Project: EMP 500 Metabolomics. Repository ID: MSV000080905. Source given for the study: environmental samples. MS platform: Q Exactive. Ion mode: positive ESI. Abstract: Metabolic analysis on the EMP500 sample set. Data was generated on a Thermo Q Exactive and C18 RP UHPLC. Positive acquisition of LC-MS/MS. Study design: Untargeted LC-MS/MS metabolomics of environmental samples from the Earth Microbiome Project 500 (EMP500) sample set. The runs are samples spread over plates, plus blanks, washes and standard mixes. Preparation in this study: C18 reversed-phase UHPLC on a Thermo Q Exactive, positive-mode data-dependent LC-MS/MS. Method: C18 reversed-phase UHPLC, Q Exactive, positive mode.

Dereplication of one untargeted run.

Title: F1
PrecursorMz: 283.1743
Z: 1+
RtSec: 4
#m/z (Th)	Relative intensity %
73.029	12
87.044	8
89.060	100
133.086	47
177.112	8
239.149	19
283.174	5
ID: Hexaethylene glycol, C12H26O7, [M+H]+, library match (level 2). SMILES OCCOCCOCCOCCOCCOCCO. Compound class: Organic oxygen compounds > Organooxygen compounds.
Peak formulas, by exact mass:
- 87.044: C4H7O2+
- 89.060: C4H9O2+ (*CCOCCO)
- 133.086: C6H13O3+ (*CCOCCOCCO)
- 177.112: C8H17O4+ (*CCOCCOCCOCCO)
- 239.149: C10H23O6+ (loss of C2H4O)
- 283.174: C12H27O7+ (precursor)

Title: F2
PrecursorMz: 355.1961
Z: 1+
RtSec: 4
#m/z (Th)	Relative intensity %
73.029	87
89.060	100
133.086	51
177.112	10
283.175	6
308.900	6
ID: Likely formula C15H30O9 ([M+H]+, ion C15H31O9+). Class: Carboxylic acids and derivatives. Estimated probability 0.98.
Peak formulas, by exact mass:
- 73.029: C3H5O2+
- 89.060: C4H9O2+
- 133.086: C6H13O3+
- 177.112: C8H17O4+
- 283.175: C12H27O7+ (loss of C3H4O2)
Chance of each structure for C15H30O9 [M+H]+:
- 0.22 O=COCCOCCOCCOCCOCCOCCOCCO (in silico)
- 0.78 other

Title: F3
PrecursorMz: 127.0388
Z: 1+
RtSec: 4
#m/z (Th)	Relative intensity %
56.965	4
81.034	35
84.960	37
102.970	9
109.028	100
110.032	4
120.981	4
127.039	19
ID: Composition C6H7O3+; not identified further. Estimated probability 1.00.
Peak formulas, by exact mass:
- 81.034: C5H5O+ (loss of CH2O2)
- 109.028: C6H5O2+ (loss of H2O)
- 127.039: C6H7O3+ (precursor)

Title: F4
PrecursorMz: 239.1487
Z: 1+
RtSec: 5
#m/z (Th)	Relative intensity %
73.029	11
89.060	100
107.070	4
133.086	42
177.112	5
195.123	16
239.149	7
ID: Composition C10H23O6+; not identified further. Class: Organooxygen compounds. May be an in-source fragment. Estimated probability 1.00.
Peak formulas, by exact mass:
- 73.029: C3H5O2+
- 89.060: C4H9O2+
- 107.070: C4H11O3+
- 133.086: C6H13O3+
- 177.112: C8H17O4+ (loss of C2H6O2)
- 195.123: C8H19O5+ (loss of C2H4O)
- 239.149: C10H23O6+ (precursor)

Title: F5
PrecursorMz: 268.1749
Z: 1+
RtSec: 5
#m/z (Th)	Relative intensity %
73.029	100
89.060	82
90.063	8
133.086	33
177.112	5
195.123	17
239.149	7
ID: Likely formula C11H22O6 ([M+NH4]+, ion C11H26NO6+). Estimated probability 0.99.
Peak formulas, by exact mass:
- 73.029: C3H5O2+
- 89.060: C4H9O2+
- 133.086: C6H13O3+
- 177.112: C8H17O4+ (loss of C3H9NO2)
- 195.123: C8H19O5+ (loss of C3H7NO)
- 239.149: C10H23O6+ (loss of CH3N)
Chance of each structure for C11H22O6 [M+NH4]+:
- 0.10 CCOCCOCCOCCOCCOC=O (in silico)
- 0.09 3-[2-[2-[2-(2-hydroxyethoxy)ethoxy]ethoxy]ethoxy]propanal, O=CCCOCCOCCOCCOCCO
- 0.04 2-[2-[2-[2-(oxiran-2-ylmethoxy)ethoxy]ethoxy]ethoxy]ethanol, OCCOCCOCCOCCOCC1CO1
- 0.77 other

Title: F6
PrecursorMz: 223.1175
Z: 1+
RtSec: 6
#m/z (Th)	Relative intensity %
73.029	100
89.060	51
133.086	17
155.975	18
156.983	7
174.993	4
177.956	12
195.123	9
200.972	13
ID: Likely formula C9H18O6 ([M+H]+, ion C9H19O6+). Class: Carboxylic acids and derivatives. Estimated probability 0.93.
Peak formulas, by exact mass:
- 73.029: C3H5O2+
- 89.060: C4H9O2+
- 133.086: C6H13O3+ (loss of C3H6O3)
- 195.123: C8H19O5+ (loss of CO)
Chance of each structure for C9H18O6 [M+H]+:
- 0.63 2-[2-[2-(2-hydroxyethoxy)ethoxy]ethoxy]ethyl formate, O=COCCOCCOCCOCCO
- 0.37 other

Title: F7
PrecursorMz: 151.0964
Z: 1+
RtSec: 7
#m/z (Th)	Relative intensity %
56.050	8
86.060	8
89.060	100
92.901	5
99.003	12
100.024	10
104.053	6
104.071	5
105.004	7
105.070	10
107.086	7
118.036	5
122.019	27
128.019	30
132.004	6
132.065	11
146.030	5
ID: Likely formula C6H14O4 ([M+H]+, ion C6H15O4+). Estimated probability 0.96.
Peak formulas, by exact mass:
- 89.060: C4H9O2+ (loss of C2H6O2)
Chance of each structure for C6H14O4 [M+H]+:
- 0.56 Triethylene glycol, OCCOCCOCCO
- 0.44 other

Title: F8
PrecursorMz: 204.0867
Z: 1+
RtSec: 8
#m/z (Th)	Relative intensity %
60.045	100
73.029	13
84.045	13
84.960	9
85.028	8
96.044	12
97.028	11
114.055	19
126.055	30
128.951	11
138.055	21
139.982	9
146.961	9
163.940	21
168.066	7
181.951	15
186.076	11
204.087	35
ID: Composition C8H14NO5+; not identified further. Estimated probability 0.96.
Peak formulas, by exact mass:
- 60.045: C2H6NO+
- 73.029: C3H5O2+
- 84.045: C4H6NO+
- 85.028: C4H5O2+
- 96.044: C5H6NO+
- 97.028: C5H5O2+
- 114.055: C5H8NO2+ (loss of C3H6O3)
- 126.055: C6H8NO2+ (loss of C2H6O3)
- 138.055: C7H8NO2+ (loss of CH6O3)
- 168.066: C8H10NO3+ (loss of 2 H2O)
- 186.076: C8H12NO4+ (loss of H2O)
- 204.087: C8H14NO5+ (precursor)

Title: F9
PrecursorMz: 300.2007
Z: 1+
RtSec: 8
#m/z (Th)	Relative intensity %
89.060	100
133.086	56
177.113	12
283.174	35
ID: Best structure, with high confidence: Hexaethylene glycol, OCCOCCOCCOCCOCCOCCO (C12H26O7, [M+NH4]+). Class: Organooxygen compounds. Estimated probability 0.95.
Peak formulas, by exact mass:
- 89.060: C4H9O2+ (*CCOCCO)
- 133.086: C6H13O3+ (*CCOCCOCCO)
- 283.174: C12H27O7+ (loss of NH3)
Chance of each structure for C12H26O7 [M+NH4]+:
- 0.95 Hexaethylene glycol, OCCOCCOCCOCCOCCOCCO
- 0.05 other

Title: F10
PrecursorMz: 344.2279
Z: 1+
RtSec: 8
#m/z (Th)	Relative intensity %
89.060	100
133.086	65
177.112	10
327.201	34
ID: Best structure, with high confidence: heptaethylene glycol, OCCOCCOCCOCCOCCOCCOCCO (C14H30O8, [M+NH4]+). Class: Organooxygen compounds. Estimated probability 0.95.
Peak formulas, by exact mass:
- 89.060: C4H9O2+ (*CCOCCO)
- 133.086: C6H13O3+ (*CCOCCOCCO)
- 177.112: C8H17O4+ (*CCOCCOCCOCCO)
- 327.201: C14H31O8+ (loss of NH3)
Chance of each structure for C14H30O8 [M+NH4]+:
- 0.95 heptaethylene glycol, OCCOCCOCCOCCOCCOCCOCCO
- 0.05 other

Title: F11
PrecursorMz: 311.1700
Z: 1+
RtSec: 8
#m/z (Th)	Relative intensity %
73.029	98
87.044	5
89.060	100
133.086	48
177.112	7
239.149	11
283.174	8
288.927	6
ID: Likely formula C13H26O8 ([M+H]+, ion C13H27O8+). Class: Carboxylic acids and derivatives. Estimated probability 0.98.
Peak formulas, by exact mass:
- 73.029: C3H5O2+
- 87.044: C4H7O2+
- 89.060: C4H9O2+
- 133.086: C6H13O3+
- 177.112: C8H17O4+
- 239.149: C10H23O6+ (loss of C3H4O2)
- 283.174: C12H27O7+ (loss of CO)
Chance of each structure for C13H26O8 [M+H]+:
- 0.58 O=COCCOCCOCCOCCOCCOCCO
- 0.03 O=C(O)CCOCCOCCOCCOCCOCCO
- 0.39 other

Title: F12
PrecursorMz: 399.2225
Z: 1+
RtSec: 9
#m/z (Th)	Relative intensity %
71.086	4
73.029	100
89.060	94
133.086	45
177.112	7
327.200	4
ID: Likely formula C17H34O10 ([M+H]+, ion C17H35O10+). Estimated probability 0.93.
Peak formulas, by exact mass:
- 71.086: C5H11+
- 73.029: C3H5O2+
- 89.060: C4H9O2+
- 133.086: C6H13O3+
- 177.112: C8H17O4+
- 327.200: C14H31O8+ (loss of C3H4O2)
Chance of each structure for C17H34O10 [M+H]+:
- 0.17 O=COCCOCCOCCOCCOCCOCCOCCOCCO (in silico)
- 0.15 O=C(O)CCOCCOCCOCCOCCOCCOCCOCCO
- 0.68 other

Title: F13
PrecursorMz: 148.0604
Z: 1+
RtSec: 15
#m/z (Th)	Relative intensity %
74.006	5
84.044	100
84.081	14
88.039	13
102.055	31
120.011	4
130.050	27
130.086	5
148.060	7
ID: Neutral formula C5H9NO4 ([M+H]+); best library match glutamic acid, SMILES NC(CCC(=O)O)C(=O)O. Class: Carboxylic acids and derivatives.
Peak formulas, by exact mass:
- 84.044: C4H6NO+ (loss of CH2O2 + H2O)
- 102.055: C4H8NO2+ (loss of CH2O2)
- 130.050: C5H8NO3+ (loss of H2O)
- 148.060: C5H10NO4+ (precursor)

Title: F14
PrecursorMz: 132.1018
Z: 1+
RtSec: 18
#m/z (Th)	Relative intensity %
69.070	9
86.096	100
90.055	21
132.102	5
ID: Likely formula C6H13NO2 ([M+H]+, ion C6H14NO2+). Class: Carboxylic acids and derivatives. Estimated probability 0.98.
Peak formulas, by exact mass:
- 69.070: C5H9+ (loss of CH5NO2)
- 86.096: C5H12N+ (loss of CH2O2)
- 90.055: C3H8NO2+ (loss of C3H6)
- 132.102: C6H14NO2+ (precursor)
Chance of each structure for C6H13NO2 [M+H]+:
- 0.28 Leucine, CC(C)CC(N)C(=O)O
- 0.06 Isoleucine, CCC(C)C(N)C(=O)O
- 0.66 other

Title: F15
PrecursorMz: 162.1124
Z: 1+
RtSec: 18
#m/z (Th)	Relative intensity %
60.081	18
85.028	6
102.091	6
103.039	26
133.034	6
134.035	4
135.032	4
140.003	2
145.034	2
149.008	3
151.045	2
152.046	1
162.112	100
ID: Composition C7H16NO3+; not identified further. Class: Organonitrogen compounds. Estimated probability 1.00.
Peak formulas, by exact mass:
- 60.081: C3H10N+
- 85.028: C4H5O2+ (loss of C3H11NO)
- 102.091: C5H12NO+ (loss of C2H4O2)
- 103.039: C4H7O3+ (loss of C3H9N)
- 162.112: C7H16NO3+ (precursor)

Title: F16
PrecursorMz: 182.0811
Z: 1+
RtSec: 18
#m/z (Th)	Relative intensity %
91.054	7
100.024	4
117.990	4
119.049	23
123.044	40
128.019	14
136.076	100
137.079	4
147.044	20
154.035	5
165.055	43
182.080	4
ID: Neutral formula C9H11NO3 ([M+H]+); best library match Tyrosine, SMILES NC(Cc1ccc(O)cc1)C(=O)O. Compound class: Organic acids and derivatives / Carboxylic acids and derivatives.
Peak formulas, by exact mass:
- 91.054: C7H7+ (loss of C2H5NO3)
- 119.049: C8H7O+ (loss of CH5NO2)
- 123.044: C7H7O2+ (loss of C2H5NO)
- 136.076: C8H10NO+ (loss of CH2O2)
- 147.044: C9H7O2+ (loss of H2O + NH3)
- 165.055: C9H9O3+ (loss of NH3)
- 182.080: C9H12NO3+ (precursor)

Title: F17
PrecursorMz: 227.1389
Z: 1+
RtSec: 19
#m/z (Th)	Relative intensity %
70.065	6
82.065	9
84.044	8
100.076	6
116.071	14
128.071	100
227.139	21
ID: Likely formula C11H18N2O3 ([M+H]+, ion C11H19N2O3+). Class: Carboxylic acids and derivatives. Estimated probability 0.86.
Peak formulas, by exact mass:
- 70.065: C4H8N+
- 82.065: C5H8N+
- 84.044: C4H6NO+
- 100.076: C5H10NO+
- 116.071: C5H10NO2+
- 128.071: C6H10NO2+ (loss of C5H9NO)
- 227.139: C11H19N2O3+ (precursor)
Chance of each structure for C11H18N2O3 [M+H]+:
- 0.18 O=C(CCN1CCCC1C(=O)O)NC1CC1
- 0.82 other

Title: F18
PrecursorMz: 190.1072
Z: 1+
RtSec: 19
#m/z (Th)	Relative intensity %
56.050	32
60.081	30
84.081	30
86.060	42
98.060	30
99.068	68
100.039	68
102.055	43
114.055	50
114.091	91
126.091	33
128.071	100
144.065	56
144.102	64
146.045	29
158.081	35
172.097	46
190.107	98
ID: Composition C8H16NO4+; not identified further. Estimated probability 1.00.
Peak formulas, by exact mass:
- 56.050: C3H6N+
- 60.081: C3H10N+
- 84.081: C5H10N+
- 86.060: C4H8NO+
- 98.060: C5H8NO+ (loss of C3H8O3)
- 100.039: C4H6NO2+ (loss of C4H10O2)
- 102.055: C4H8NO2+ (loss of C4H8O2)
- 114.055: C5H8NO2+ (loss of C3H8O2)
- 114.091: C6H12NO+ (loss of C2H4O3)
- 126.091: C7H12NO+ (loss of CH2O2 + H2O)
- 128.071: C6H10NO2+ (loss of C2H6O2)
- 144.065: C6H10NO3+ (loss of C2H6O)
- 144.102: C7H14NO2+ (loss of CH2O2)
- 146.045: C5H8NO4+ (loss of C3H8)
- 158.081: C7H12NO3+ (loss of CH4O)
- 172.097: C8H14NO3+ (loss of H2O)
- 190.107: C8H16NO4+ (precursor)

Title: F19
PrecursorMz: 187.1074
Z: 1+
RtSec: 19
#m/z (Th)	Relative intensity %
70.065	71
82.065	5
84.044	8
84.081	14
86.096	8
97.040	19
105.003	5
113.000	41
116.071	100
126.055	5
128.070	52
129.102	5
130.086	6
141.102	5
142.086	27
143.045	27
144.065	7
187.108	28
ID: Likely formula C8H14N2O3 ([M+H]+, ion C8H15N2O3+). Class: Carboxylic acids and derivatives. Estimated probability 0.92.
Peak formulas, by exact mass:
- 70.065: C4H8N+
- 82.065: C5H8N+
- 84.044: C4H6NO+
- 84.081: C5H10N+
- 86.096: C5H12N+
- 97.040: C4H5N2O+ (loss of C4H10O2)
- 116.071: C5H10NO2+ (loss of C3H5NO)
- 126.055: C6H8NO2+ (loss of C2H7NO)
- 128.070: C6H10NO2+ (loss of C2H5NO)
- 129.102: C6H13N2O+ (loss of C2H2O2)
- 130.086: C6H12NO2+ (loss of C2H3NO)
- 141.102: C7H13N2O+ (loss of CH2O2)
- 142.086: C7H12NO2+ (loss of CH3NO)
- 143.045: C5H7N2O3+ (loss of C3H8)
- 144.065: C6H10NO3+ (loss of C2H5N)
- 187.108: C8H15N2O3+ (precursor)
Chance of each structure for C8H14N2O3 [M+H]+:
- 0.47 Alanyl-proline, CC(N)C(=O)N1CCCC1C(=O)O
- 0.04 1-[2-(methylamino)acetyl]pyrrolidine-2-carboxylic acid, CNCC(=O)N1CCCC1C(=O)O
- 0.49 other

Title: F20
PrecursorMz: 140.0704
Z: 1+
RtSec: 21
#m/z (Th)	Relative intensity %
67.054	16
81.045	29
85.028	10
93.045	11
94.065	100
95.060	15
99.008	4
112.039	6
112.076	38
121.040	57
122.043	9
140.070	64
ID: Composition C7H10NO2+; not identified further. Estimated probability 0.99.
Peak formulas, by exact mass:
- 67.054: C5H7+ (loss of C2H3NO2)
- 85.028: C4H5O2+ (loss of C3H5N)
- 94.065: C6H8N+ (loss of CH2O2)
- 112.039: C5H6NO2+ (loss of C2H4)
- 112.076: C6H10NO+ (loss of CO)
- 140.070: C7H10NO2+ (precursor)

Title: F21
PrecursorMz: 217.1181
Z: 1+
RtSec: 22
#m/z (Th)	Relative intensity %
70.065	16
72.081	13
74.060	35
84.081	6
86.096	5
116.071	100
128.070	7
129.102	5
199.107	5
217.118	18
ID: Putatively H-thr-pro-oh (C9H16N2O4, [M+H]+): CC(O)C(N)C(=O)N1CCCC1C(=O)O. (Carboxylic acids and derivatives).
Peak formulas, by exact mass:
- 70.065: C4H8N+ pyrrolinium (proline/pyrrolidine immonium)
- 72.081: C4H10N+
- 74.060: C3H8NO+
- 84.081: C5H10N+
- 86.096: C5H12N+
- 116.071: C5H10NO2+ (*N1CCCC1C(=O)O)
- 128.070: C6H10NO2+ (loss of C3H7NO2)
- 129.102: C6H13N2O+ (loss of C3H4O3)
- 199.107: C9H15N2O3+ (loss of H2O)
- 217.118: C9H17N2O4+ (precursor)

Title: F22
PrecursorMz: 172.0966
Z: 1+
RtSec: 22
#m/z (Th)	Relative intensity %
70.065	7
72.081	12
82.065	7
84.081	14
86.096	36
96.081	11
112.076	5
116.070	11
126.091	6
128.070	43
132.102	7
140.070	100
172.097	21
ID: Composition C8H14NO3+; not identified further. Estimated probability 0.99.
Peak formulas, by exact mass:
- 70.065: C4H8N+
- 72.081: C4H10N+
- 82.065: C5H8N+ (loss of C3H6O3)
- 84.081: C5H10N+ (loss of C3H4O3)
- 86.096: C5H12N+ (loss of C3H2O3)
- 96.081: C6H10N+ (loss of C2H4O3)
- 112.076: C6H10NO+ (loss of C2H4O2)
- 116.070: C5H10NO2+ (loss of C3H4O)
- 126.091: C7H12NO+ (loss of CH2O2)
- 128.070: C6H10NO2+ (loss of C2H4O)
- 140.070: C7H10NO2+ (loss of CH4O)
- 172.097: C8H14NO3+ (precursor)

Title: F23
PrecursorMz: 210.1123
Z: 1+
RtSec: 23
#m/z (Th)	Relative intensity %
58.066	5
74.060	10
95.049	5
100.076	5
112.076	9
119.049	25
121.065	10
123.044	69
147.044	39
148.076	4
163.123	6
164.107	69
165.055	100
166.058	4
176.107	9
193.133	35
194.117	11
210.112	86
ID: Likely formula C11H15NO3 ([M+H]+, ion C11H16NO3+). Class: Carboxylic acids and derivatives. Estimated probability 0.95.
Peak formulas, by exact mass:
- 58.066: C3H8N+
- 74.060: C3H8NO+
- 95.049: C6H7O+
- 100.076: C5H10NO+
- 112.076: C6H10NO+ (loss of C5H6O2)
- 119.049: C8H7O+ (loss of C3H9NO2)
- 121.065: C8H9O+ (loss of C3H7NO2)
- 123.044: C7H7O2+ (loss of C4H9NO)
- 147.044: C9H7O2+ (loss of C2H9NO)
- 148.076: C9H10NO+ (loss of C2H6O2)
- 164.107: C10H14NO+ (loss of CH2O2)
- 165.055: C9H9O3+ (loss of C2H7N)
- 210.112: C11H16NO3+ (precursor)
Chance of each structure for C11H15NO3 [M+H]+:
- 0.24 CN(C)C(Cc1ccc(O)cc1)C(=O)O
- 0.76 other

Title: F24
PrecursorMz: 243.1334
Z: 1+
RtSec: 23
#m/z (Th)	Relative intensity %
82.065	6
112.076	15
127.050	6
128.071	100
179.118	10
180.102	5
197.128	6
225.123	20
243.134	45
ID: Likely formula C11H18N2O4 ([M+H]+, ion C11H19N2O4+). Class: Carboxylic acids and derivatives. Estimated probability 0.86.
Peak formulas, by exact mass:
- 82.065: C5H8N+
- 112.076: C6H10NO+
- 127.050: C5H7N2O2+
- 128.071: C6H10NO2+
- 179.118: C10H15N2O+ (loss of CH2O2 + H2O)
- 180.102: C10H14NO2+ (loss of CH5NO2)
- 197.128: C10H17N2O2+ (loss of CH2O2)
- 225.123: C11H17N2O3+ (loss of H2O)
- 243.134: C11H19N2O4+ (precursor)

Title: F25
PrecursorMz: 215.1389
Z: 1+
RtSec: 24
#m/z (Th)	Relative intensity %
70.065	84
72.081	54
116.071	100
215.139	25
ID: Putatively Valylproline (C10H18N2O3, [M+H]+): CC(C)C(N)C(=O)N1CCCC1C(=O)O. (Carboxylic acids and derivatives).
Peak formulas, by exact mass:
- 70.065: C4H8N+ pyrrolinium (proline/pyrrolidine immonium)
- 72.081: C4H10N+ valine immonium
- 116.071: C5H10NO2+ (*N1CCCC1C(=O)O)
- 215.139: C10H19N2O3+ (precursor)

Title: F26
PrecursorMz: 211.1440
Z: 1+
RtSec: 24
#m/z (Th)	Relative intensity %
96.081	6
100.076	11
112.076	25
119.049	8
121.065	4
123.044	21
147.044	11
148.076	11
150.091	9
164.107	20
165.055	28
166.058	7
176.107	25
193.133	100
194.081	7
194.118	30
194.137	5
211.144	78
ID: Composition C11H19N2O2+; not identified further. Estimated probability 1.00.
Peak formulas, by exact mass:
- 96.081: C6H10N+
- 100.076: C5H10NO+
- 112.076: C6H10NO+ (loss of C5H9NO)
- 119.049: C8H7O+ (loss of C3H12N2O)
- 121.065: C8H9O+ (loss of C3H10N2O)
- 123.044: C7H7O2+ (loss of C4H12N2)
- 148.076: C9H10NO+ (loss of C2H9NO)
- 150.091: C9H12NO+ (loss of C2H7NO)
- 164.107: C10H14NO+ (loss of CH5NO)
- 176.107: C11H14NO+ (loss of H2O + NH3)
- 193.133: C11H17N2O+ (loss of H2O)
- 194.118: C11H16NO2+ (loss of NH3)
- 211.144: C11H19N2O2+ (precursor)

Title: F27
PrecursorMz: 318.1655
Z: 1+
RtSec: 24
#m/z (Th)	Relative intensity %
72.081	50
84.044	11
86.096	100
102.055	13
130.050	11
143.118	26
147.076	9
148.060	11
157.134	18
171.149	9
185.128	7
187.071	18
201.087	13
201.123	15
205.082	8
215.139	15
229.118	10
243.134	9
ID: Likely formula C13H23N3O6 ([M+H]+, ion C13H24N3O6+). Class: Polypeptides. Estimated probability 0.98.
Peak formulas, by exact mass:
- 72.081: C4H10N+
- 84.044: C4H6NO+
- 86.096: C5H12N+
- 102.055: C4H8NO2+
- 130.050: C5H8NO3+
- 143.118: C7H15N2O+
- 147.076: C5H11N2O3+
- 148.060: C5H10NO4+
- 157.134: C8H17N2O+
- 171.149: C9H19N2O+
- 185.128: C9H17N2O2+
- 187.071: C7H11N2O4+
- 201.087: C8H13N2O4+
- 201.123: C9H17N2O3+
- 205.082: C7H13N2O5+
- 215.139: C10H19N2O3+
- 229.118: C10H17N2O4+ (loss of C3H7NO2)
- 243.134: C11H19N2O4+ (loss of C2H5NO2)
Chance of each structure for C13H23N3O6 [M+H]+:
- 0.22 Val-Ala-Glu, CC(NC(=O)C(N)C(C)C)C(=O)NC(CCC(=O)O)C(=O)O
- 0.78 other

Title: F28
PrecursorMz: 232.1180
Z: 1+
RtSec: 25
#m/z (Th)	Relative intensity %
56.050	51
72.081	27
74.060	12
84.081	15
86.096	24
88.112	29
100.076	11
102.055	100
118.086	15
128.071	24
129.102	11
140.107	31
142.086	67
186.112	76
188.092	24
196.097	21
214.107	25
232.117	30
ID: Likely formula C10H17NO5 ([M+H]+, ion C10H18NO5+). Class: Carboxylic acids and derivatives. Estimated probability 0.95.
Peak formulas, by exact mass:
- 56.050: C3H6N+
- 72.081: C4H10N+
- 74.060: C3H8NO+
- 84.081: C5H10N+
- 86.096: C5H12N+
- 88.112: C5H14N+
- 100.076: C5H10NO+
- 102.055: C4H8NO2+
- 118.086: C5H12NO2+
- 128.071: C6H10NO2+
- 140.107: C8H14NO+ (loss of C2H4O4)
- 142.086: C7H12NO2+ (loss of C3H6O3)
- 186.112: C9H16NO3+ (loss of CH2O2)
- 188.092: C8H14NO4+ (loss of C2H4O)
- 196.097: C10H14NO3+ (loss of 2 H2O)
- 214.107: C10H16NO4+ (loss of H2O)
- 232.117: C10H18NO5+ (precursor)
Chance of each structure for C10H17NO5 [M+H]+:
- 0.06 CCC(C)C(=O)C(=O)NC(C(=O)O)C(C)O (in silico)
- 0.04 CC(C)CC(=O)C(=O)NC(C(=O)O)C(C)O (in silico)
- 0.90 other

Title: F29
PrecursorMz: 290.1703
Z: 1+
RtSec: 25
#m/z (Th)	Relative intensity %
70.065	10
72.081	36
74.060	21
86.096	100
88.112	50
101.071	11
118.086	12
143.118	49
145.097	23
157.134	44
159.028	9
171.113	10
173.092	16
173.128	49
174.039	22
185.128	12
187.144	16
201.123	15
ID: Likely formula C12H23N3O5 ([M+H]+, ion C12H24N3O5+). Estimated probability 0.93.
Peak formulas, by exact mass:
- 70.065: C4H8N+
- 72.081: C4H10N+
- 74.060: C3H8NO+
- 86.096: C5H12N+
- 88.112: C5H14N+
- 101.071: C4H9N2O+
- 118.086: C5H12NO2+
- 143.118: C7H15N2O+
- 145.097: C6H13N2O2+
- 157.134: C8H17N2O+
- 171.113: C8H15N2O2+
- 173.092: C7H13N2O3+
- 173.128: C8H17N2O2+
- 185.128: C9H17N2O2+
- 187.144: C9H19N2O2+
- 201.123: C9H17N2O3+ (loss of C3H7NO2)
Chance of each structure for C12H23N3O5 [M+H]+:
- 0.23 Gly-Ile-Thr, CCC(C)C(NC(=O)CN)C(=O)NC(C(=O)O)C(C)O
- 0.05 Gly-Leu-Thr, CC(C)CC(NC(=O)CN)C(=O)NC(C(=O)O)C(C)O
- 0.72 other
